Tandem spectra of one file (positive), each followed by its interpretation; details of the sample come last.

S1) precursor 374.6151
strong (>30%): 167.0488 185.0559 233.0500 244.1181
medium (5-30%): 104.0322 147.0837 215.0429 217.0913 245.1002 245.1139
Unassigned. Retention 2.4 min.

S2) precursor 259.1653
strong (>30%): 84.0808 [C5H10N+] 129.1026 [C6H13N2O+] 259.1657 [precursor]
medium (5-30%): 85.0642 [C5H9O+] 86.0951 [C5H12N+] 101.1069 [C5H13N2+] 116.0711 [C5H10NO2+] 130.0854 [C6H12NO2+] 147.1104 214.1336
C12H23N2O4+; most likely C12H22N2O4 as [M+H]+. No structure assigned. Likely class: Carboxylic acids and derivatives. Retention 1.9 min.

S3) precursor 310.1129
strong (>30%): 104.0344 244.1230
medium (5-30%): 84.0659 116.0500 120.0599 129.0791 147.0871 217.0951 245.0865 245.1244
Unassigned. Retention 2.4 min.

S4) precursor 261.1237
strong (>30%): 86.0963 [C5H12N+] 107.0476 [C7H7O+] 116.0706 [C5H10NO2+] 120.0806 [C8H10N+] 136.0756 [C8H10NO+] 244.1695 261.1208 [precursor]
medium (5-30%): 113.0740 154.0756 157.1325
Composition C14H17N2O3+; not identified further. Retention 1.8 min.

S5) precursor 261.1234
strong (>30%): 107.0482 [C7H7O+] 116.0710 [C5H10NO2+] 120.0809 [C8H10N+] 136.0746 [C8H10NO+] 261.1234 [precursor]
medium (5-30%): 86.0961 [C5H12N+] 147.0443 [C9H7O2+] 155.0807 [C7H11N2O2+] 157.1369 244.1630
Composition C14H17N2O3+; not identified further. Likely class: Carboxylic acids and derivatives. Retention 1.7 min.

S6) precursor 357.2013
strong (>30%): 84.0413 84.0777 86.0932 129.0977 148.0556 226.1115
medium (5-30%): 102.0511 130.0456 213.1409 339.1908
No confident match or formula. Retention 2.3 min.

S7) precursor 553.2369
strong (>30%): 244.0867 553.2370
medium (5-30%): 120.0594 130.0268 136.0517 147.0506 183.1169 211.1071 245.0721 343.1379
Not annotated. Retention 2.4 min.

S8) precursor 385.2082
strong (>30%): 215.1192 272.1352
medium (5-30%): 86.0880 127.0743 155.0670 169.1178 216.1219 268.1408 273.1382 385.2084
Unknown. Retention 2.3 min.

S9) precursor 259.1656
strong (>30%): 84.0813 [C5H10N+] 129.1025 [C6H13N2O+] 259.1648 [precursor]
medium (5-30%): 85.0646 [C5H9O+] 86.0954 [C5H12N+] 101.1066 [C5H13N2+] 130.0870 [C6H12NO2+] 147.1139 [C6H15N2O2+] 168.1395 [C10H18NO+ (loss of C2H5NO3)]
weak (<5%): 120.0830
C12H23N2O4+; most likely C12H22N2O4 as [M+H]+. No structure assigned. Retention 1.9 min.

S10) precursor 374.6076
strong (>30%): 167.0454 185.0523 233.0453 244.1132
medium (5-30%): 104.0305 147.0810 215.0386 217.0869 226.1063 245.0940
No confident match or formula. Retention 2.4 min.

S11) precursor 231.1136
strong (>30%): 143.0723 158.0959 [C11H12N+ (loss of C2H3NO2)] 214.0846 [C13H12NO2+ (loss of NH3)]
medium (5-30%): 86.0994 130.0637 [C9H8N+] 144.0782 146.0609 [C9H8NO+ (loss of C4H7NO)] 156.0795 [C11H10N+ (loss of C2H5NO2)] 159.0971 168.0823 [C12H10N+ (loss of CH5NO2)]
Tentative: Tetrahydroharman-3-carboxylic acid (C13H14N2O2, [M+H]+), CC1NC(C(=O)O)Cc2c1[nH]c1ccccc21, or a close isomer. Retention 1.7 min.

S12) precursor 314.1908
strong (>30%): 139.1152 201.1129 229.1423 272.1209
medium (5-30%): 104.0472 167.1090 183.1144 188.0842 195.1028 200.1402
No annotation. Retention 2.3 min.

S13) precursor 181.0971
strong (>30%): 125.0704 [C6H9N2O+ (loss of C3H4O)] 181.0972 [precursor]
medium (5-30%): 84.0432 [C4H6NO+ (loss of C5H7NO)] 153.1034 [C8H13N2O+ (loss of CO)]
weak (<5%): 80.0485 [C5H6N+] 153.0624 160.0268 163.0837 164.0723 [C9H10NO2+ (loss of NH3)] 171.0799
Composition C9H13N2O2+; not identified further. Retention 2.0 min.

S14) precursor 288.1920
strong (>30%): 86.0970 [C5H12N+] 130.0655 [C9H8N+] 143.1185 [C7H15N2O+] 257.1468
medium (5-30%): 84.0452 [C4H6NO+] 116.0710 [C5H10NO2+] 144.1205 146.0605 [C9H8NO+] 159.0917 [C10H11N2+] 171.1135 [C8H15N2O2+]
C13H26N3O4+; most likely C13H25N3O4 as [M+H]+. No structure assigned. Retention 1.7 min.
Candidates for C13H25N3O4 [M+H]+, with the chance of each: 0.13 Gly-Leu-Val, CC(C)CC(NC(=O)CN)C(=O)NC(C(=O)O)C(C)C | 0.09 Gly-Ile-Val, CCC(C)C(NC(=O)CN)C(=O)NC(C(=O)O)C(C)C | 0.78 none of these

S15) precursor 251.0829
strong (>30%): 84.0809 [C5H10N+] 86.0969 [C5H12N+] 129.1005 [C6H13N2O+] 159.0897 [C8H12N2Na+ (loss of C2H4O2S)] 214.0907 [C10H16NO2S+ (loss of NNa)] 251.0822 [precursor]
medium (5-30%): 103.0521 110.0689 112.0853 206.1207
C10H16N2NaO2S+; most likely C10H16N2O2S as [M+Na]+. No structure assigned. Another ion of the same compound would help confirm this. Retention 1.9 min.

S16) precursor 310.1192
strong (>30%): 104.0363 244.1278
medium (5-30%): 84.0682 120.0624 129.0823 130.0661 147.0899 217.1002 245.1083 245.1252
Unassigned. Retention 2.4 min.

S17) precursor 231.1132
strong (>30%): 143.0729 158.0974 [C11H12N+ (loss of C2H3NO2)] 214.0877 [C13H12NO2+ (loss of NH3)]
medium (5-30%): 130.0665 [C9H8N+] 154.0662 [C11H8N+ (loss of C2H7NO2)] 156.0803 [C11H10N+ (loss of C2H5NO2)] 159.0976 168.0822 [C12H10N+ (loss of CH5NO2)] 188.0699 [C11H10NO2+ (loss of C2H5N)] 231.1103 [precursor]
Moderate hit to Tetrahydroharman-3-carboxylic acid, CC1NC(C(=O)O)Cc2c1[nH]c1ccccc21; C13H14N2O2 as [M+H]+. The formula is firmer than the structure. Retention 1.7 min.

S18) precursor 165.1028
strong (>30%): 122.0839 165.1026 [precursor]
medium (5-30%): 121.0769 [C7H9N2+ (loss of C2H4O)] 123.0913 [C7H11N2+ (loss of C2H2O)]
weak (<5%): 84.9592 118.0640 [C8H8N+ (loss of CH5NO)] 124.0945 139.0314 142.0271 147.0899
C9H13N2O+; most likely C9H12N2O as [M+H]+. No structure assigned. Retention 2.0 min.

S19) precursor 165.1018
strong (>30%): 122.0840 165.1021 [precursor]
medium (5-30%): 123.0906 [C7H11N2+ (loss of C2H2O)]
weak (<5%): 121.0733 122.0601 [C7H8NO+ (loss of C2H5N)] 124.0965 138.0681 139.1219 147.0758 147.0927 [C9H11N2+ (loss of H2O)]
C9H13N2O+; most likely C9H12N2O as [M+H]+. No structure assigned. Retention 2.0 min.

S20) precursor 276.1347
strong (>30%): 120.0810 [C8H10N+] 231.1137 [C13H15N2O2+ (loss of CH3NO)] 259.1078 [C14H15N2O3+ (loss of NH3)]
medium (5-30%): 84.0443 [C4H6NO+] 121.0805 130.0641 [C9H8N+] 186.0926 [C12H12NO+ (loss of C2H6N2O2)] 232.1176 260.1098
weak (<5%): 276.1358 [precursor]
Composition C14H18N3O3+; not identified further. Likely class: Carboxylic acids and derivatives. Retention 1.7 min.

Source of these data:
Species named by the depositors: Escherichia coli
Instrument: maXis 4G
Preparation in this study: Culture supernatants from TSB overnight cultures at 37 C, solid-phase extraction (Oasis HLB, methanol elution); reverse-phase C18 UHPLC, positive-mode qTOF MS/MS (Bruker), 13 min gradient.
Sample metadata: extract: solid-phase extraction, methanol eluate; medium: tryptic soy broth; material: culture supernatant
Study: AMG Bloom Attack
